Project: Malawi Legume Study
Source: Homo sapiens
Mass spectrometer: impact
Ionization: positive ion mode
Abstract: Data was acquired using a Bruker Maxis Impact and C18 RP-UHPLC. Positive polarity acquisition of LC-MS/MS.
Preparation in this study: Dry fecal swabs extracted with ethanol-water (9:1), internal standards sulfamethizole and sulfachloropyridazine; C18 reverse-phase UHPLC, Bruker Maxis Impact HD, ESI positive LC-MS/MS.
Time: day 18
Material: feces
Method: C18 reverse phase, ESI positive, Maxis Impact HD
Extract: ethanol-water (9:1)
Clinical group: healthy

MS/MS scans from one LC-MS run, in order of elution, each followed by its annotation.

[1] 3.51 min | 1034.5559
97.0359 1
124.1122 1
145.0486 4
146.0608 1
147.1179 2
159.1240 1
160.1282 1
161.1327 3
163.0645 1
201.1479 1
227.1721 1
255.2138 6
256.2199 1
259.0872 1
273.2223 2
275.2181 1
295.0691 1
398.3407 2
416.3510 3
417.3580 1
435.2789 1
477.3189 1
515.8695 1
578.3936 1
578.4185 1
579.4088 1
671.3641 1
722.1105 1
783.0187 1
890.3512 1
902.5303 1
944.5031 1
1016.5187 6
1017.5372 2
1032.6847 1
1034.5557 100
Tomatine, CC1CCC2(NC1)OC1CC3C4CCC5CC(OC6OC(CO)C(OC7OC(CO)C(O)C(OC8OCC(O)C(O)C8O)C7OC7OC(CO)C(O)C(O)C7O)C(O)C6O)CCC5(C)C4CCC3(C)C1C2C or a close isomer (C50H83NO21, [M+H]+). Likely class: Steroids and steroid derivatives. (p = 1.00).
Structure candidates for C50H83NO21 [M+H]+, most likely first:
  Tomatine, CC1CCC2(NC1)OC1CC3C4CCC5CC(OC6OC(CO)C(OC7OC(CO)C(O)C(OC8OCC(O)C(O)C8O)C7OC7OC(CO)C(O)C(O)C7O)C(O)C6O)CCC5(C)C4CCC3(C)C1C2C 0.48
  CC1CCC2(NC1)OC1CC3C4CCC5CC(OC6OC(CO)C(OC7OC(CO)C(OC8OCC(O)C(O)C8O)C(O)C7OC7OC(CO)C(O)C(O)C7O)C(O)C6O)CCC5(C)C4CCC3(C)C1C2C 0.28
  CC1CCC2(NC1)OC1CC3C4CCC5CC(OC6OC(CO)C(OC7OC(CO)C(O)C(OC8OCC(O)C(O)C8O)C7O)C(O)C6OC6OC(CO)C(O)C(O)C6O)CCC5(C)C4CCC3(C)C1C2C 0.07
  CC1CCC2(NC1)OC1CC3C4CCC5CC(OC6OC(CO)C(OC7OC(CO)C(O)C(O)C7OC7OC(CO)C(O)C(O)C7O)C(OC7OCC(O)C(O)C7O)C6O)CCC5(C)C4CCC3(C)C1C2C 0.05
  none of these 0.12
Assigned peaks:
  1034.5557 C50H84NO21+ precursor
  671.3641 C34H55O13+
  578.4185 C37H56NO4+
  578.3936 C29H56NO10+
  417.3580 C24H49O5+
  416.3510 C27H46NO2+
  398.3407 C27H44NO+
  273.2223 C19H29O+
  201.1479 C11H21O3+
  161.1327 C12H17+
  147.1179 C11H15+
  146.0608 C9H8NO+
  145.0486 C6H9O4+
  124.1122 C8H14N+

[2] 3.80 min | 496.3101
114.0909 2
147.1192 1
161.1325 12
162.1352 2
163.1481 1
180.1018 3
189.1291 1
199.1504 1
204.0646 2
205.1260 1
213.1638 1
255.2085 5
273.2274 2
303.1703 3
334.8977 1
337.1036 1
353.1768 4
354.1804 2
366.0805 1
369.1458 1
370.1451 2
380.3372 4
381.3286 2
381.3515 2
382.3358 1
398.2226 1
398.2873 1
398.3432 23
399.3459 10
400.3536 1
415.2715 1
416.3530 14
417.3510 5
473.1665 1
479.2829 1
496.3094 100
Ion C27H46NO5S+, likely [M+H]+ of C27H45NO5S; structure open. Likely class: Steroids and steroid derivatives. (p = 0.95).
Structure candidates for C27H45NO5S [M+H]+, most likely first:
  CC1CCC2(NC1)OC1CC3C4CCC5CC(OS(=O)(=O)O)CCC5(C)C4CCC3(C)C1C2C (in silico) 0.19
  none of these 0.81
Assigned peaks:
  496.3094 C27H46NO5S+ precursor
  479.2829 C27H43O5S+
  416.3530 C27H46NO2+
  398.3432 C27H44NO+
  380.3372 C24H46NS+
  353.1768 C19H29O4S+
  213.1638 C16H21+
  204.0646 C11H10NO3+
  180.1018 C10H14NO2+
  163.1481 C12H19+
  161.1325 C12H17+
  147.1192 C8H19S+
  114.0909 C6H12NO+

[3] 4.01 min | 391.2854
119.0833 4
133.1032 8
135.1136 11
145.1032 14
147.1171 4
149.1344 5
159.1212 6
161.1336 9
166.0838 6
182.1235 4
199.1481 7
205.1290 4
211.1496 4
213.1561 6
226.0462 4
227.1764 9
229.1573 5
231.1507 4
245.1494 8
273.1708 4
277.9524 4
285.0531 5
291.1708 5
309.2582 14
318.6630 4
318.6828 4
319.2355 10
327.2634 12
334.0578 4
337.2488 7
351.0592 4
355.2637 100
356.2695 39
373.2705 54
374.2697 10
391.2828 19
Ion formula C24H39O4+; adduct and structure open. Likely class: Steroids and steroid derivatives. (p = 1.00).
Structure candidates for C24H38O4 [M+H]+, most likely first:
  3a,7k-chenodeoxy-cholic-acid, CC(CCC(=O)O)C1CCC2C3C(=O)CC4CC(O)CCC4(C)C3CCC12C 0.07
  3beta-Hydroxy-11-oxo-5beta-cholan-24-oic Acid, CC(CCC(=O)O)C1CCC2C3CCC4CC(O)CCC4(C)C3C(=O)CC12C 0.05
  none of these 0.88
Assigned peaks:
  391.2828 C24H39O4+ precursor
  355.2637 C24H35O2+
  309.2582 C23H33+
  229.1573 C16H21O+
  211.1496 C16H19+
  199.1481 C15H19+
  161.1336 C12H17+

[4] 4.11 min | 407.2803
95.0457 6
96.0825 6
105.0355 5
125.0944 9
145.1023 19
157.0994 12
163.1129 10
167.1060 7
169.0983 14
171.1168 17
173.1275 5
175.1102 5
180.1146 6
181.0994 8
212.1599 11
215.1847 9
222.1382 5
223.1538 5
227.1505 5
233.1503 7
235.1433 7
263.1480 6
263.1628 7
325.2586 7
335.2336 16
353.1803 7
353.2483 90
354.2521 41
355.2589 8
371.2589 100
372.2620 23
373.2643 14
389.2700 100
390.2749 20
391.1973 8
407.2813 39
Ion C24H39O5+, likely [M+H]+ of C24H38O5; structure open. Likely class: Steroids and steroid derivatives. (p = 0.99).
Structure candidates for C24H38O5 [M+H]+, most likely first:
  3-alpha-7-beta-12-keto, CC(CCC(=O)O)C1CCC2C3C(O)CC4CC(O)CCC4(C)C3CC(=O)C12C 0.15
  3alpha,12beta-Dihydroxy-11-oxo-5beta-cholan-24-oic Acid, CC(CCC(=O)O)C1CCC2C3CCC4CC(O)CCC4(C)C3C(=O)C(O)C12C 0.07
  CC(CCC(=O)O)C1CCC2C3C(O)CC4CC(O)CCC4(C)C3C(=O)CC12C 0.07
  CC(CCC(=O)O)C1CCC2C3C(=O)C(O)C4CC(O)CCC4(C)C3CCC12C 0.05
  CC1CC(=O)C(C)(CCC(=O)O)C2CCC3(C)C(C(C)CCC(=O)O)CCC3C12 0.04
  none of these 0.62
Assigned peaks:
  407.2813 C24H39O5+ precursor
  389.2700 C24H37O4+
  371.2589 C24H35O3+
  353.2483 C24H33O2+
  263.1628 C16H23O3+
  223.1538 C10H23O5+
  171.1168 C13H15+
  167.1060 C10H15O2+
  163.1129 C11H15O+
  145.1023 C11H13+

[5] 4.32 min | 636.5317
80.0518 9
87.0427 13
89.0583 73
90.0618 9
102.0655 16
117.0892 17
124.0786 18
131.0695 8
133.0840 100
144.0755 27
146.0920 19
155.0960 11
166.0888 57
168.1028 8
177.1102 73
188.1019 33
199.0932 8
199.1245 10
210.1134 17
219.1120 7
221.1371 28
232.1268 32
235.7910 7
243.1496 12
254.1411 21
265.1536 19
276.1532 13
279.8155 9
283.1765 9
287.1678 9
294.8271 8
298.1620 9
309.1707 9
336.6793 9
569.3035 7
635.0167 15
No annotation.

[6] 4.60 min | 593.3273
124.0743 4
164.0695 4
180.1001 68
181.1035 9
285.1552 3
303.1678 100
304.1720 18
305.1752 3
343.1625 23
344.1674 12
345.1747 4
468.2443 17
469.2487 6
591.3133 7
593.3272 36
Ion C33H45N4O6+, likely [M+H]+ of C33H44N4O6; structure open. Likely class: Tetrapyrroles and derivatives. (p = 0.99).
Structure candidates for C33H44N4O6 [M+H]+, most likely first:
  Urobilinogen, CCC1=C(C)C(Cc2[nH]c(Cc3[nH]c(CC4NC(=O)C(C)=C4CC)c(C)c3CCC(=O)O)c(CCC(=O)O)c2C)NC1=O 0.47
  CCC1=C(C)C(Cc2[nH]c(Cc3[nH]c(CC4NC(=O)C(CC)=C4C)c(C)c3CCC(=O)O)c(CCC(=O)O)c2C)NC1=O 0.14
  none of these 0.39
Assigned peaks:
  593.3272 C33H45N4O6+ precursor
  344.1674 C23H22NO2+
  343.1625 C14H23N4O6+

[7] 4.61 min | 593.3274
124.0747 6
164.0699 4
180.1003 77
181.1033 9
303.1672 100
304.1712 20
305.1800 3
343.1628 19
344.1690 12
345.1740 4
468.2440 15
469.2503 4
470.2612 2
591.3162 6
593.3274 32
Ion C33H45N4O6+, likely [M+H]+ of C33H44N4O6; structure open. Likely class: Tetrapyrroles and derivatives. (p = 0.99).
Structure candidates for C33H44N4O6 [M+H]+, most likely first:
  Urobilinogen, CCC1=C(C)C(Cc2[nH]c(Cc3[nH]c(CC4NC(=O)C(C)=C4CC)c(C)c3CCC(=O)O)c(CCC(=O)O)c2C)NC1=O 0.47
  CCC1=C(C)C(Cc2[nH]c(Cc3[nH]c(CC4NC(=O)C(CC)=C4C)c(C)c3CCC(=O)O)c(CCC(=O)O)c2C)NC1=O 0.14
  none of these 0.39
Assigned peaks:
  593.3274 C33H45N4O6+ precursor
  303.1672 C12H23N4O5+
  164.0699 C9H10NO2+

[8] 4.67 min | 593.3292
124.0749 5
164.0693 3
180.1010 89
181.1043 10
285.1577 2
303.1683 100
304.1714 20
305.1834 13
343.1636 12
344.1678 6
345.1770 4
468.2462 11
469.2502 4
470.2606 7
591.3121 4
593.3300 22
Ion C33H45N4O6+, likely [M+H]+ of C33H44N4O6; structure open. Likely class: Tetrapyrroles and derivatives. (p = 0.99).
Structure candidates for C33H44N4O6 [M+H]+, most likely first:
  Urobilinogen, CCC1=C(C)C(Cc2[nH]c(Cc3[nH]c(CC4NC(=O)C(C)=C4CC)c(C)c3CCC(=O)O)c(CCC(=O)O)c2C)NC1=O 0.47
  CCC1=C(C)C(Cc2[nH]c(Cc3[nH]c(CC4NC(=O)C(CC)=C4C)c(C)c3CCC(=O)O)c(CCC(=O)O)c2C)NC1=O 0.14
  none of these 0.39
Assigned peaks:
  593.3300 C33H45N4O6+ precursor
  468.2462 C26H34N3O5+
  345.1770 C14H25N4O6+
  305.1834 C12H25N4O5+
  180.1010 C10H14NO2+
  124.0749 C7H10NO+

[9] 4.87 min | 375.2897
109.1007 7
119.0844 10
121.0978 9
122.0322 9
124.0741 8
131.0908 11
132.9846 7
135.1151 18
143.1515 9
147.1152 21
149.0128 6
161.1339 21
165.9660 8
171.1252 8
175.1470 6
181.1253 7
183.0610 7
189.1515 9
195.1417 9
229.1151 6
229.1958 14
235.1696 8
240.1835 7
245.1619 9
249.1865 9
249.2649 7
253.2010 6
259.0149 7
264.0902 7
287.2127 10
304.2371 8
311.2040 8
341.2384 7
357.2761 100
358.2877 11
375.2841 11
Ion formula C24H39O3+; adduct and structure open. Likely class: Steroids and steroid derivatives. (p = 1.00).
Assigned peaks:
  357.2761 C24H37O2+
  249.1865 C16H25O2+
  235.1696 C15H23O2+
  229.1958 C17H25+
  175.1470 C13H19+
  119.0844 C9H11+
  109.1007 C8H13+

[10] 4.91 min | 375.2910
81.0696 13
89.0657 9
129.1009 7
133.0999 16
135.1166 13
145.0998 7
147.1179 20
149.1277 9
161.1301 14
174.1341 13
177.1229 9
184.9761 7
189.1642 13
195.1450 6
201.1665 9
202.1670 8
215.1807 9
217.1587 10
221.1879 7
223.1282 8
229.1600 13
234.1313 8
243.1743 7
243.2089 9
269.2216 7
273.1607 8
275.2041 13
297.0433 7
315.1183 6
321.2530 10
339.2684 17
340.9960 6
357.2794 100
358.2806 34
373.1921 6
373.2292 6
Ion formula C24H39O3+; adduct and structure open. Likely class: Steroids and steroid derivatives. (p = 0.98).
Assigned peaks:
  357.2794 C24H37O2+
  339.2684 C24H35O+
  243.2089 C18H27+
  243.1743 C17H23O+
  229.1600 C16H21O+
  217.1587 C15H21O+
  215.1807 C16H23+
  189.1642 C14H21+
  147.1179 C11H15+
  135.1166 C10H15+
  133.0999 C10H13+
  81.0696 C6H9+

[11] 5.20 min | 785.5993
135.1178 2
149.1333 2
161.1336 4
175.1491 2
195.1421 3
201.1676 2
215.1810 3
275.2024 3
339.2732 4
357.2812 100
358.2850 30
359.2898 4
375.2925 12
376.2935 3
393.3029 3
Ion formula C48H81O8+; adduct and structure open. Likely class: Steroids and steroid derivatives. (p = 1.00).
Assigned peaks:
  375.2925 C24H39O3+
  357.2812 C24H37O2+

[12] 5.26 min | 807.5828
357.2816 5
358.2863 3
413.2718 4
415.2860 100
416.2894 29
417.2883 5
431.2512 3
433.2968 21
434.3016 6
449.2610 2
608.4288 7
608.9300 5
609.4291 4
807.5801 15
Ion formula C48H80NaO8+; adduct and structure open. Likely class: Steroids and steroid derivatives. (p = 1.00).
Assigned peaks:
  807.5801 C48H80NaO8+ precursor
  609.4291 C33H62NaO8+
  433.2968 C26H41O5+
  415.2860 C26H39O4+
  357.2816 C24H37O2+

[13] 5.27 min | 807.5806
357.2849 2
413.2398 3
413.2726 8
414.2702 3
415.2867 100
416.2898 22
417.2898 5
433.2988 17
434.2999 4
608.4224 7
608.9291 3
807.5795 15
Ion formula C48H80NaO8+; adduct and structure open. Likely class: Steroids and steroid derivatives. (p = 1.00).
Assigned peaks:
  807.5795 C48H80NaO8+ precursor
  415.2867 C26H39O4+

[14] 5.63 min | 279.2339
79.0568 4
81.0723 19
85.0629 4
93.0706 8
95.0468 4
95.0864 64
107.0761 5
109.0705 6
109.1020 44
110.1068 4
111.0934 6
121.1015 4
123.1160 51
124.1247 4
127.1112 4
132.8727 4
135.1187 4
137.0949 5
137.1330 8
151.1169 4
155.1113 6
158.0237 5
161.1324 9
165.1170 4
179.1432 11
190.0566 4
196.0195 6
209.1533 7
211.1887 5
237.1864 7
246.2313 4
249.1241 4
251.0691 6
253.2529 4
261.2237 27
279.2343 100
Ion formula C18H31O2+; adduct and structure open. (p = 0.91).
Assigned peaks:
  279.2343 C18H31O2+ precursor
  237.1864 C15H25O2+
  209.1533 C13H21O2+
  179.1432 C12H19O+
  161.1324 C12H17+
  137.1330 C10H17+
  137.0949 C9H13O+
  127.1112 C8H15O+
  123.1160 C9H15+
  121.1015 C9H13+
  109.1020 C8H13+
  95.0864 C7H11+
  93.0706 C7H9+

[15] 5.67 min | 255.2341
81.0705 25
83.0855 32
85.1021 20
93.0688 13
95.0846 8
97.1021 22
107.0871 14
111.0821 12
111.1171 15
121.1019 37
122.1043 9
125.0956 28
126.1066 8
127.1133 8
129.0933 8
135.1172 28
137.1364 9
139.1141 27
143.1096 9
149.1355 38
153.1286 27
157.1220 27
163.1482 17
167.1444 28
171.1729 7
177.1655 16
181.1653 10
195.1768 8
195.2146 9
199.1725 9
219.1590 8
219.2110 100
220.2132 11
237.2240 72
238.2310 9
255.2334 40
Ion formula C16H31O2+; adduct and structure open. (p = 1.00).
Assigned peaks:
  255.2334 C16H31O2+ precursor
  219.2110 C16H27+
  167.1444 C11H19O+
  157.1220 C9H17O2+
  153.1286 C10H17O+
  135.1172 C10H15+
  125.0956 C8H13O+
  121.1019 C9H13+
  111.1171 C8H15+
  97.1021 C7H13+
  95.0846 C7H11+
  93.0688 C7H9+
  85.1021 C6H13+
  83.0855 C6H11+
  81.0705 C6H9+

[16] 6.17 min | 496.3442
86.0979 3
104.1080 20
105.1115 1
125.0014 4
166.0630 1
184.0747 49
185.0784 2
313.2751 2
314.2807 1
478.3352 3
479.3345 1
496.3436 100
LPC 16:0, C24H51NO7P, [M]+ (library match). Compound class: lysophosphatidylcholine.
Assigned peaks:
  496.3436 C24H51NO7P+ precursor
  313.2751 C19H37O3+
  104.1080 C5H14NO+

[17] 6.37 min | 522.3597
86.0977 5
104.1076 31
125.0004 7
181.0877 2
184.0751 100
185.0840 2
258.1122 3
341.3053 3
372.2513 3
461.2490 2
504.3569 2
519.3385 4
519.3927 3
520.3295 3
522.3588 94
Ion formula C26H53NO7P+; adduct and structure open. Likely class: Glycerophospholipids. (p = 1.00).
Assigned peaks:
  522.3588 C26H53NO7P+ precursor
  184.0751 C12H10NO+
  125.0004 C2H6O4P+
  104.1076 C5H14NO+
  86.0977 C5H12N+

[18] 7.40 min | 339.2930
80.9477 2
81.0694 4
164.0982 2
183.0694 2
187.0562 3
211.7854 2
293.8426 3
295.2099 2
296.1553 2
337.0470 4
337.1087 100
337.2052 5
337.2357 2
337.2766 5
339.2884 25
No confident match or formula.
